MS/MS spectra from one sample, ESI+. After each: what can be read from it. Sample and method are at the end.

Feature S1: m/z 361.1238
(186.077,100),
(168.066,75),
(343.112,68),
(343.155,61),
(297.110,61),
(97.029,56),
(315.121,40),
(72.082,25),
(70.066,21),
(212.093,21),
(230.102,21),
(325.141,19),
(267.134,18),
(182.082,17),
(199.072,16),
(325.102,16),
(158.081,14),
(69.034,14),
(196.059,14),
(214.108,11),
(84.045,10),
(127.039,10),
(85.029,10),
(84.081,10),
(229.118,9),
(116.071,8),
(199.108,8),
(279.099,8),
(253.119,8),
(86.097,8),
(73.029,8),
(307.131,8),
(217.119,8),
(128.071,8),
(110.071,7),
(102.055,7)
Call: Ion formula C14H21N2O9+; adduct and structure open. (p = 0.97). RT = 4.7 min.
Peaks: 69.034 = C4H5O+; 70.066 = C4H8N+; 72.082 = C4H10N+; 73.029 = C3H5O2+; 84.045 = C4H6NO+; 84.081 = C5H10N+; 85.029 = C4H5O2+; 86.097 = C5H12N+; 97.029 = C5H5O2+; 102.055 = C4H8NO2+; 116.071 = C5H10NO2+; 127.039 = C6H7O3+; 128.071 = C6H10NO2+; 168.066 = C8H10NO3+ (loss of C6H11NO6); 182.082 = C9H12NO3+ (loss of C5H9NO6); 186.077 = C8H12NO4+ (loss of C6H9NO5); 199.072 = C8H11N2O4+ (loss of C6H10O5); 212.093 = C10H14NO4+ (loss of C4H7NO5); 214.108 = C10H16NO4+ (loss of C4H5NO5); 217.119 = C9H17N2O4+ (loss of C5H4O5); 230.102 = C10H16NO5+ (loss of C4H5NO4); 253.119 = C12H17N2O4+ (loss of C2H4O5); 279.099 = C13H15N2O5+ (loss of CH6O4); 297.110 = C13H17N2O6+ (loss of CH2O2 + H2O); 315.121 = C13H19N2O7+ (loss of CH2O2)

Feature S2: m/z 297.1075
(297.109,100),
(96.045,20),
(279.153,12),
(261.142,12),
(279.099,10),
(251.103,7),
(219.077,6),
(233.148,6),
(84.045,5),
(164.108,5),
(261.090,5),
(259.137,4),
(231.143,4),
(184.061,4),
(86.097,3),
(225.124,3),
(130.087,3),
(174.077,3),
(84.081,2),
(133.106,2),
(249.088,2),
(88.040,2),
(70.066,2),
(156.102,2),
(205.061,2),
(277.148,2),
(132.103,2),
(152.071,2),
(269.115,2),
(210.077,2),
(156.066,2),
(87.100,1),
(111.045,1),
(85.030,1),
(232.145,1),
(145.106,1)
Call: Ion formula C13H17N2O6+; adduct and structure open. This ion alone may not settle the call. (p = 0.92). RT = 4.7 min.
Peaks: 70.066 = C4H8N+; 84.045 = C4H6NO+; 84.081 = C5H10N+; 85.030 = C4H5O2+; 86.097 = C5H12N+; 88.040 = C3H6NO2+; 96.045 = C5H6NO+; 111.045 = C6H7O2+ (loss of C7H10N2O4); 130.087 = C6H12NO2+ (loss of C7H5NO4); 152.071 = C8H10NO2+ (loss of C5H7NO4); 156.066 = C7H10NO3+ (loss of C6H7NO3); 156.102 = C8H14NO2+ (loss of C5H3NO4); 164.108 = C10H14NO+ (loss of C3H3NO5); 174.077 = C7H12NO4+ (loss of C6H5NO2); 184.061 = C8H10NO4+ (loss of C5H7NO2); 205.061 = C10H9N2O3+ (loss of C3H8O3); 210.077 = C10H12NO4+ (loss of C3H5NO2); 219.077 = C11H11N2O3+ (loss of C2H6O3); 225.124 = C11H17N2O3+ (loss of C2O3); 249.088 = C12H13N2O4+ (loss of CH4O2); 251.103 = C12H15N2O4+ (loss of CH2O2); 269.115 = C12H17N2O5+ (loss of CO); 279.099 = C13H15N2O5+ (loss of H2O); 297.109 = C13H17N2O6+ (precursor)

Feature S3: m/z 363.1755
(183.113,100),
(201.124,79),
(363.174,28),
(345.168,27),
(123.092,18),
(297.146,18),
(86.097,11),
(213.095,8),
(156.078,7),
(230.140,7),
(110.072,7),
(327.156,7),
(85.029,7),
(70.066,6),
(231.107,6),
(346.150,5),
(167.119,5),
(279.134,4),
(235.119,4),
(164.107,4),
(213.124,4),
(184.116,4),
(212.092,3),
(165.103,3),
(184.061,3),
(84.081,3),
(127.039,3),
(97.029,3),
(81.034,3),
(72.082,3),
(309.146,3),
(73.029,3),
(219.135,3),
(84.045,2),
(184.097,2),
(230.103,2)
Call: Likely formula C15H26N2O8 ([M+H]+, ion C15H27N2O8+). (p = 0.81). RT = 4.7 min.
Peaks: 70.066 = C4H8N+; 85.029 = C4H5O2+; 86.097 = C5H12N+; 123.092 = C7H11N2+; 167.119 = C9H15N2O+ (loss of C6H12O7); 183.113 = C9H15N2O2+ (loss of C6H12O6); 201.124 = C9H17N2O3+ (loss of C6H10O5); 230.140 = C11H20NO4+ (loss of C4H7NO4); 235.119 = C10H19O6+ (loss of C5H8N2O2); 279.134 = C14H19N2O4+ (loss of CH8O4); 297.146 = C14H21N2O5+ (loss of CH6O3); 327.156 = C15H23N2O6+ (loss of 2 H2O); 345.168 = C15H25N2O7+ (loss of H2O); 363.174 = C15H27N2O8+ (precursor)

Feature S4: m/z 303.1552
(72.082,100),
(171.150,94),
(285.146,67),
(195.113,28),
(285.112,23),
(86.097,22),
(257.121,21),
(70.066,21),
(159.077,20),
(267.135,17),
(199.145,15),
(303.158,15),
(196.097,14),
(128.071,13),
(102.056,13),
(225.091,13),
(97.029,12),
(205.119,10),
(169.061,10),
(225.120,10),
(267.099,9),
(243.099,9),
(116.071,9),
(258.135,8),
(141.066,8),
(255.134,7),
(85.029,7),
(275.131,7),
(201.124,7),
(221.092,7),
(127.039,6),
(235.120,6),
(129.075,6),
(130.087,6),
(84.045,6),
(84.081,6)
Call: Best ion formula, uncertain: C13H23N2O6+. This ion alone may not settle the call. (p = 0.78). RT = 4.7 min.
Peaks: 70.066 = C4H8N+; 72.082 = C4H10N+; 84.045 = C4H6NO+; 84.081 = C5H10N+; 85.029 = C4H5O2+; 86.097 = C5H12N+; 97.029 = C5H5O2+; 102.056 = C4H8NO2+; 116.071 = C5H10NO2+ (loss of C8H13NO4); 127.039 = C6H7O3+ (loss of C7H16N2O3); 128.071 = C6H10NO2+ (loss of C7H13NO4); 130.087 = C6H12NO2+ (loss of C7H11NO4); 141.066 = C6H9N2O2+ (loss of C7H14O4); 159.077 = C6H11N2O3+ (loss of C7H12O3); 169.061 = C7H9N2O3+ (loss of C6H14O3); 171.150 = C9H19N2O+ (loss of C4H4O5); 195.113 = C10H15N2O2+ (loss of C3H8O4); 196.097 = C10H14NO3+ (loss of C3H9NO3); 199.145 = C10H19N2O2+ (loss of C3H4O4); 201.124 = C9H17N2O3+ (loss of C4H6O3); 205.119 = C8H17N2O4+ (loss of C5H6O2); 221.092 = C11H13N2O3+ (loss of C2H10O3); 243.099 = C10H15N2O5+ (loss of C3H8O); 255.134 = C12H19N2O4+ (loss of CH4O2); 258.135 = C12H20NO5+ (loss of CH3NO); 267.135 = C13H19N2O4+ (loss of 2 H2O); 285.146 = C13H21N2O5+ (loss of H2O); 303.158 = C13H23N2O6+ (precursor)

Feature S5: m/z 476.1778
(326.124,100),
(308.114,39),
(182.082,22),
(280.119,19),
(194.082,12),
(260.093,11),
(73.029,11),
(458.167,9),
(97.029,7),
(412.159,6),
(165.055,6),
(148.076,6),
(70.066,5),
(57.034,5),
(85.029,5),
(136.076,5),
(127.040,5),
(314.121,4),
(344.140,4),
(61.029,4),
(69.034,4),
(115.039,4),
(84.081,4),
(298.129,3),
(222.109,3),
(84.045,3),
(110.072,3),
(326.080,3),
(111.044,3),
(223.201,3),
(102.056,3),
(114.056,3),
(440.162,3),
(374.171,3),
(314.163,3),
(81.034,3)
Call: Likely formula C20H29NO12 ([M+H]+, ion C20H30NO12+). Likely class: Carboxylic acids and derivatives. (p = 0.97). RT = 4.7 min.
Peaks: 57.034 = C3H5O+; 70.066 = C4H8N+; 73.029 = C3H5O2+; 85.029 = C4H5O2+; 97.029 = C5H5O2+; 127.040 = C6H7O3+; 136.076 = C8H10NO+; 148.076 = C9H10NO+; 165.055 = C9H9O3+; 182.082 = C9H12NO3+; 194.082 = C10H12NO3+; 260.093 = C14H14NO4+; 280.119 = C14H18NO5+ (loss of C6H12O7); 308.114 = C15H18NO6+ (loss of C5H12O6); 326.124 = C15H20NO7+ (loss of C5H10O5); 458.167 = C20H28NO11+ (loss of H2O)

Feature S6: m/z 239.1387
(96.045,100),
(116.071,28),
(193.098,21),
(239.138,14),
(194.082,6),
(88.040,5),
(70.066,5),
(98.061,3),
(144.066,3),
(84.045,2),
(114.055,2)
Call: Ion formula C12H19N2O3+; adduct and structure open. (p = 0.98). RT = 4.8 min.
Peaks: 70.066 = C4H8N+ (loss of C8H11NO3); 88.040 = C3H6NO2+ (loss of C9H13NO); 96.045 = C5H6NO+ (loss of C7H13NO2); 116.071 = C5H10NO2+ (loss of C7H9NO); 193.098 = C10H13N2O2+ (loss of C2H6O); 194.082 = C10H12NO3+ (loss of C2H7N); 239.138 = C12H19N2O3+ (precursor)

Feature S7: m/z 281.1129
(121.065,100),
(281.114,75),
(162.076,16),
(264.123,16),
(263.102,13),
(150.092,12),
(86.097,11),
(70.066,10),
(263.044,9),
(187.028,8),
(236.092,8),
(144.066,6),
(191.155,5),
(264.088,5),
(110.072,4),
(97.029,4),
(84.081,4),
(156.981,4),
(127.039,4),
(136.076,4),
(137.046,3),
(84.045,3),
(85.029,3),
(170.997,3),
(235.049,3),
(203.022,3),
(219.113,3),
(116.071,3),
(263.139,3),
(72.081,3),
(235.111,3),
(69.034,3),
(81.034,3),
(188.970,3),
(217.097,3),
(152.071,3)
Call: Best ion formula, uncertain: C13H17N2O5+. (p = 0.72). RT = 4.8 min.
Peaks: 70.066 = C4H8N+; 86.097 = C5H12N+ (loss of C8H5NO5); 121.065 = C8H9O+ (loss of C5H8N2O4); 144.066 = C6H10NO3+ (loss of C7H7NO2); 150.092 = C9H12NO+ (loss of C4H5NO4); 162.076 = C6H12NO4+ (loss of C7H5NO); 236.092 = C12H14NO4+ (loss of CH3NO); 264.088 = C13H14NO5+ (loss of NH3); 281.114 = C13H17N2O5+ (precursor)

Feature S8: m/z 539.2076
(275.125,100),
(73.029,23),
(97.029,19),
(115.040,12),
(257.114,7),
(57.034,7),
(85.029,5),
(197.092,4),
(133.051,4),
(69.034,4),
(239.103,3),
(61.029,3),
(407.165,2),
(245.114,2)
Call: Ion formula C21H35N2O14+; adduct and structure open. Likely class: Carboxylic acids and derivatives. (p = 0.96). RT = 4.8 min.
Peaks: 57.034 = C3H5O+; 73.029 = C3H5O2+; 85.029 = C4H5O2+; 97.029 = C5H5O2+; 115.040 = C5H7O3+; 257.114 = C11H17N2O5+; 275.125 = C11H19N2O6+

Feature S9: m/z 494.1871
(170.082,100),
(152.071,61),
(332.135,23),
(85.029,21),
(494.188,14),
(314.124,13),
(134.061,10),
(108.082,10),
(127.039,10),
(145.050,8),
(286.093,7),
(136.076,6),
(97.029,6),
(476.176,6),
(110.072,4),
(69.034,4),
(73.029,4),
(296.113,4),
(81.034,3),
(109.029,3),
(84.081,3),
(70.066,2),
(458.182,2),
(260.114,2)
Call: Ion formula C20H32NO13+; adduct and structure open. (p = 1.00). RT = 4.8 min.
Peaks: 85.029 = C4H5O2+; 97.029 = C5H5O2+; 108.082 = C7H10N+; 127.039 = C6H7O3+; 134.061 = C8H8NO+; 136.076 = C8H10NO+; 145.050 = C6H9O4+; 152.071 = C8H10NO2+; 170.082 = C8H12NO3+; 286.093 = C12H16NO7+; 314.124 = C14H20NO7+ (loss of C6H12O6); 332.135 = C14H22NO8+ (loss of C6H10O5); 494.188 = C20H32NO13+ (precursor)

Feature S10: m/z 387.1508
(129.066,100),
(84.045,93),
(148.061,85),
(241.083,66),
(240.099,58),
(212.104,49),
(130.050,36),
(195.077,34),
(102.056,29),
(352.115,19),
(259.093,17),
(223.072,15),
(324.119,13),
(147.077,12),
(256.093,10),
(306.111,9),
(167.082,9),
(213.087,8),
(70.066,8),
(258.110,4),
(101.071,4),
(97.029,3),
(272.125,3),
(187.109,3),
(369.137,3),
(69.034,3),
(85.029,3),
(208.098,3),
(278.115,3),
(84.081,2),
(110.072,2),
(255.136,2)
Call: Likely formula C15H22N4O8 ([M+H]+, ion C15H23N4O8+). (p = 0.98). RT = 4.8 min.
Peaks: 70.066 = C4H8N+; 84.045 = C4H6NO+; 101.071 = C4H9N2O+; 102.056 = C4H8NO2+; 129.066 = C5H9N2O2+; 130.050 = C5H8NO3+; 147.077 = C5H11N2O3+; 148.061 = C5H10NO4+; 167.082 = C8H11N2O2+; 195.077 = C9H11N2O3+ (loss of C6H12N2O5); 212.104 = C9H14N3O3+ (loss of C6H9NO5); 213.087 = C9H13N2O4+ (loss of C6H10N2O4); 223.072 = C10H11N2O4+ (loss of C5H12N2O4); 240.099 = C10H14N3O4+ (loss of C5H9NO4); 241.083 = C10H13N2O5+ (loss of C5H10N2O3); 256.093 = C10H14N3O5+ (loss of C5H9NO3); 258.110 = C10H16N3O5+ (loss of C5H7NO3); 259.093 = C10H15N2O6+ (loss of C5H8N2O2); 324.119 = C14H18N3O6+ (loss of CH5NO2); 352.115 = C15H18N3O7+ (loss of H2O + NH3)

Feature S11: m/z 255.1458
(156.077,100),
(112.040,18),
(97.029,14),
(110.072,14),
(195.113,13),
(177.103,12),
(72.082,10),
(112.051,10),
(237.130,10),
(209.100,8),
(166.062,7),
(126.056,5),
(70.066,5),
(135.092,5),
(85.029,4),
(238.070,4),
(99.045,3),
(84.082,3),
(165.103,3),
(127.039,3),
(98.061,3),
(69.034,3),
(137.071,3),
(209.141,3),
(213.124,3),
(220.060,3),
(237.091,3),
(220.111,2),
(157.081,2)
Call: Likely formula C11H18N4O3 ([M+H]+, ion C11H19N4O3+). Likely class: Carboxylic acids and derivatives. (p = 0.99). RT = 4.8 min.
Peaks: 70.066 = C4H8N+ (loss of C7H11N3O3); 72.082 = C4H10N+ (loss of C7H9N3O3); 97.029 = C5H5O2+ (loss of C6H14N4O); 110.072 = C5H8N3+ (loss of C6H11NO3); 112.040 = C5H6NO2+ (loss of C6H13N3O); 112.051 = C4H6N3O+ (loss of C7H13NO2); 126.056 = C6H8NO2+ (loss of C5H11N3O); 135.092 = C8H11N2+ (loss of C3H8N2O3); 156.077 = C6H10N3O2+ (loss of C5H9NO); 166.062 = C7H8N3O2+ (loss of C4H11NO); 177.103 = C10H13N2O+ (loss of CH6N2O2); 195.113 = C10H15N2O2+ (loss of CH4N2O)

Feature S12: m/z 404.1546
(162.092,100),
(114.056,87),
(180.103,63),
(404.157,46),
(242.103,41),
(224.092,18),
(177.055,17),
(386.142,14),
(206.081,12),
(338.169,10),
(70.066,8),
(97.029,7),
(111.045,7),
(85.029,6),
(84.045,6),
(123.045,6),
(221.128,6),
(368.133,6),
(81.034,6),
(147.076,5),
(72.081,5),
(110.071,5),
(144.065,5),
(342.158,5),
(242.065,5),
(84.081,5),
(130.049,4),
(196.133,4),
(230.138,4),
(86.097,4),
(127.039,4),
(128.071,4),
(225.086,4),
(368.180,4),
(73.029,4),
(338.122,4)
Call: Precursor ion composition C17H26NO10+; no structure assigned. RT = 4.8 min.
Peaks: 70.066 = C4H8N+; 72.081 = C4H10N+; 81.034 = C5H5O+; 84.045 = C4H6NO+; 84.081 = C5H10N+; 85.029 = C4H5O2+; 86.097 = C5H12N+; 97.029 = C5H5O2+; 111.045 = C6H7O2+; 114.056 = C5H8NO2+; 123.045 = C7H7O2+; 127.039 = C6H7O3+; 144.065 = C6H10NO3+; 162.092 = C10H12NO+; 177.055 = C10H9O3+; 180.103 = C10H14NO2+; 206.081 = C11H12NO3+ (loss of C6H14O7); 224.092 = C11H14NO4+ (loss of C6H12O6); 242.103 = C11H16NO5+ (loss of C6H10O5); 404.157 = C17H26NO10+ (precursor)

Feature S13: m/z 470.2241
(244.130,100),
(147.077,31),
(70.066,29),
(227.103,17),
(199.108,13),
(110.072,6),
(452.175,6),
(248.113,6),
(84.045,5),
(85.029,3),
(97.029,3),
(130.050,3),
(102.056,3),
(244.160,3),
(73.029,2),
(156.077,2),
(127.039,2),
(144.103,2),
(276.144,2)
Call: Ion formula C20H32N5O8+; adduct and structure open. (p = 1.00). RT = 4.8 min.
Peaks: 70.066 = C4H8N+; 84.045 = C4H6NO+; 110.072 = C5H8N3+; 147.077 = C5H11N2O3+; 199.108 = C9H15N2O3+; 227.103 = C10H15N2O4+; 244.130 = C10H18N3O4+; 248.113 = C10H18NO6+

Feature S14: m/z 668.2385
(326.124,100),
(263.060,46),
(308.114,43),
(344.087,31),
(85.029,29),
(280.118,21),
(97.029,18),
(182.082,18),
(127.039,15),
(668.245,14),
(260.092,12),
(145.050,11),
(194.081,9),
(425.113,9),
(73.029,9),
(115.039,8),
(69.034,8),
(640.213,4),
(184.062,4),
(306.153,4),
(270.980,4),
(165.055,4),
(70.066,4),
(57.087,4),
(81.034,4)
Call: Likely formula C27H41NO18 ([M+H]+, ion C27H42NO18+). (p = 0.98). RT = 4.8 min.
Peaks: 69.034 = C4H5O+; 70.066 = C4H8N+; 73.029 = C3H5O2+; 85.029 = C4H5O2+; 97.029 = C5H5O2+; 115.039 = C5H7O3+; 127.039 = C6H7O3+; 145.050 = C6H9O4+; 165.055 = C9H9O3+; 182.082 = C9H12NO3+; 184.062 = C8H10NO4+; 194.081 = C10H12NO3+; 260.092 = C14H14NO4+; 270.980 = C2H7O15+; 308.114 = C15H18NO6+; 326.124 = C15H20NO7+; 640.213 = C25H38NO18+ (loss of C2H4); 668.245 = C27H42NO18+ (precursor)

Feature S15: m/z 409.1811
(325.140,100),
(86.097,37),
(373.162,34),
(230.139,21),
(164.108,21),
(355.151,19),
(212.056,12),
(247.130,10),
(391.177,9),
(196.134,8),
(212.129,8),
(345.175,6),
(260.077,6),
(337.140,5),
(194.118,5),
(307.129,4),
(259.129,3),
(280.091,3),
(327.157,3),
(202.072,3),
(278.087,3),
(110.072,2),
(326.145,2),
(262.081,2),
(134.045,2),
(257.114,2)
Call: Likely formula C16H28N2O10 ([M+H]+, ion C16H29N2O10+). Likely class: Carboxylic acids and derivatives. (p = 0.98). RT = 4.8 min.
Structure candidates for C16H28N2O10 [M+H]+, most likely first: N-(1-deoxyfructos-1-yl)-isoleucyl-aspartate, CCC(C)C(NCC1(O)OCC(O)C(O)C1O)C(=O)NC(CC(=O)O)C(=O)O (0.24); CC(C)CC(NCC(=O)C(O)C(O)C(O)CO)C(=O)NC(CC(=O)O)C(=O)O (in silico) (0.04); something else (0.72)
Peaks: 86.097 = C5H12N+; 164.108 = C10H14NO+; 194.118 = C11H16NO2+; 196.134 = C11H18NO2+; 212.056 = C9H10NO5+ (loss of C7H19NO5); 212.129 = C11H18NO3+ (loss of C5H11NO7); 230.139 = C11H20NO4+ (loss of C5H9NO6); 247.130 = C10H19N2O5+ (loss of C6H10O5); 260.077 = C10H14NO7+ (loss of C6H15NO3); 325.140 = C15H21N2O6+ (loss of CH8O4); 337.140 = C16H21N2O6+ (loss of H8O4); 355.151 = C16H23N2O7+ (loss of 3 H2O); 373.162 = C16H25N2O8+ (loss of 2 H2O)

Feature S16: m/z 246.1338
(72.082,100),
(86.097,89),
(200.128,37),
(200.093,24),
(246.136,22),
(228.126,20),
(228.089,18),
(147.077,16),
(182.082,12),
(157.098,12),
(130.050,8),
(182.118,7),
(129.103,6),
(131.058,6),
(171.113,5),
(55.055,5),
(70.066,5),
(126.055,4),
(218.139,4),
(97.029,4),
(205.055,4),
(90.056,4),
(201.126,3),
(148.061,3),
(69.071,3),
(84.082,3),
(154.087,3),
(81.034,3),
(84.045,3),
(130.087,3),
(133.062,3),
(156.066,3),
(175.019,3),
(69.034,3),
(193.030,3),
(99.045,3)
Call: Ion formula C11H20NO5+; adduct and structure open. (p = 1.00). RT = 4.8 min.
Peaks: 55.055 = C4H7+ (loss of C7H13NO5); 70.066 = C4H8N+ (loss of C7H12O5); 72.082 = C4H10N+ (loss of C7H10O5); 86.097 = C5H12N+ (loss of C6H8O5); 97.029 = C5H5O2+ (loss of C6H15NO3); 126.055 = C6H8NO2+ (loss of C5H12O3); 130.050 = C5H8NO3+ (loss of C6H12O2); 182.082 = C9H12NO3+ (loss of C2H8O2); 182.118 = C10H16NO2+ (loss of CH2O2 + H2O); 200.093 = C9H14NO4+ (loss of C2H6O); 200.128 = C10H18NO3+ (loss of CH2O2); 218.139 = C10H20NO4+ (loss of CO); 246.136 = C11H20NO5+ (precursor)

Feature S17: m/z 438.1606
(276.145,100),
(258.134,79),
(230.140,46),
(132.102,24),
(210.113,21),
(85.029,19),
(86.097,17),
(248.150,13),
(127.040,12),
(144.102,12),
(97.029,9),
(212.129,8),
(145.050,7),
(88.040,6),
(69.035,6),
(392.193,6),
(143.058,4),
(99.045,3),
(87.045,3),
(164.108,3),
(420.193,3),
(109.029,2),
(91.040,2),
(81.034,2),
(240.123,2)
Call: Best ion formula, uncertain: C17H28NO12+. (p = 0.72). RT = 4.8 min.
Peaks: 69.035 = C4H5O+; 85.029 = C4H5O2+; 97.029 = C5H5O2+; 127.040 = C6H7O3+; 145.050 = C6H9O4+; 210.113 = C11H16NO3+; 212.129 = C11H18NO3+; 230.140 = C11H20NO4+; 248.150 = C11H22NO5+ (loss of C6H6O7); 258.134 = C12H20NO5+ (loss of C5H8O7); 276.145 = C12H22NO6+ (loss of C5H6O6)

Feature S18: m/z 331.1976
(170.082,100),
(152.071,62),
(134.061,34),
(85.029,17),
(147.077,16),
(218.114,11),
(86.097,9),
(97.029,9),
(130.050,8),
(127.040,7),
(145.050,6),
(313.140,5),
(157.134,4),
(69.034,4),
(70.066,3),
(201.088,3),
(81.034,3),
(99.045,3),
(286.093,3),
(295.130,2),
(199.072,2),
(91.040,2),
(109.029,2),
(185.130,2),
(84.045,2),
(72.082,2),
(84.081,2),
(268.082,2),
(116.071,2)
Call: Ion formula C14H27N4O5+; adduct and structure open. This ion alone may not settle the call. (p = 0.92). RT = 4.9 min.
Peaks: 85.029 = C4H5O2+; 86.097 = C5H12N+; 97.029 = C5H5O2+; 127.040 = C6H7O3+; 130.050 = C5H8NO3+; 134.061 = C8H8NO+ (loss of C6H19N3O4); 145.050 = C6H9O4+ (loss of C8H18N4O); 147.077 = C5H11N2O3+ (loss of C9H16N2O2); 152.071 = C8H10NO2+ (loss of C6H17N3O3); 157.134 = C8H17N2O+ (loss of C6H10N2O4); 170.082 = C8H12NO3+ (loss of C6H15N3O2); 218.114 = C8H16N3O4+ (loss of C6H11NO)

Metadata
Source given for the study: cereal vinegar sediment (food)
MS platform: Q Exactive HF-X
Study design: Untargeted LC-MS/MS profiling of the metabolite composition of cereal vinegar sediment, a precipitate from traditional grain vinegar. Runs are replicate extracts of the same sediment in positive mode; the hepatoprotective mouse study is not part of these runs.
Preparation in this study: 100 mg sediment extracted with 80% methanol containing 2-chlorophenylalanine, bead grinding, ultrasonication, centrifugation, 0.22 um filtration. Vanquish UHPLC, HSS T3 column, Q Exactive HF-X, positive mode, DDA HCD.
Material: cereal vinegar sediment
Extract: 80% methanol
Method: positive mode, HSS T3, Q Exactive HF-X
Project: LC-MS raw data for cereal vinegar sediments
Keywords: cereal vinegar sediment, LC-MS
